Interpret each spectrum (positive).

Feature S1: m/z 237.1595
72.0799 3 C4H10N+ (piece *N(CC)CC)
92.0500 16 C6H6N+ (C7H15NO2 lost)
100.1121 85 C6H14N+ (C7H7NO2 lost)
101.1159 5
110.0605 3
120.0447 100 C7H6NO+ (piece *C(=O)c1ccc(N)cc1)
121.0482 6
161.0708 4
164.0705 41 C9H10NO2+ (piece *CCOC(=O)c1ccc(N)cc1)
Call: Putatively Procaine (C13H20N2O2, [M+H]+): O=C(OCCN(CC)CC)c1ccc(N)cc1. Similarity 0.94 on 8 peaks. It comes off at 2.7 min.

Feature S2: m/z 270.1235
79.0208 3
92.0506 5
93.0578 6 C6H7N+•
94.0651 7 C6H8N+ (C9H8N2O2 lost)
95.0499 4 C6H7O+ (C9H9N3O lost)
105.0448 13 C6H5N2+ (C9H11NO2 lost)
106.0652 4 C7H8N+ (C8H8N2O2 lost)
119.0601 39 C7H7N2+ (C8H9NO2 lost)
134.0599 5 C8H8NO+ (C7H8N2O lost)
195.0922 5 C13H11N2+ (C2H5NO2 lost)
270.1244 100 C15H16N3O2+ precursor
Call: Ion C15H16N3O2+, likely [M+H]+ of C15H15N3O2; structure open. It comes off at 2.7 min.
Ranked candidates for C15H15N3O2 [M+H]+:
- NC(=NOCC(=O)Nc1ccccc1)c1ccccc1: 0.18
- other: 0.82

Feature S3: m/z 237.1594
65.0392 2
72.0806 2 C4H10N+ (piece *N(CC)CC)
92.0492 17 C6H6N+ (C7H15NO2 lost)
100.1120 74 C6H14N+ (C7H7NO2 lost)
101.1154 4
110.0598 3
120.0446 100 C7H6NO+ (piece *C(=O)c1ccc(N)cc1)
121.0484 5
161.0707 7
164.0704 34 C9H10NO2+ (piece *CCOC(=O)c1ccc(N)cc1)
165.0759 3
237.1604 3 C13H21N2O2+ precursor
Call: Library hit: Procaine; C13H20N2O2; [M+H]+; CCN(CC)CCOC(=O)c1ccc(N)cc1. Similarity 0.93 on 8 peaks. It comes off at 2.7 min.

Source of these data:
Organism: Streptomyces sp. BRA-346
MS platform: ESI-qQTOF Impact II
Study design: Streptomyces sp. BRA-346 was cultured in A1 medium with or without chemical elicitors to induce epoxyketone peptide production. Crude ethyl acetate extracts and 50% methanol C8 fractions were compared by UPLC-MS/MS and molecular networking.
Medium: A1 medium
Treatment: sodium butyrate
Dose: 50 uM
Project: Streptomyces sp. BRA-346 ChemicalElicitation
Tags: Marine Bacteria, Chemical Elicitation, Epoxyketone peptides, Proteasome inhibitors, Metabolomics, NP3_MS_Workflow
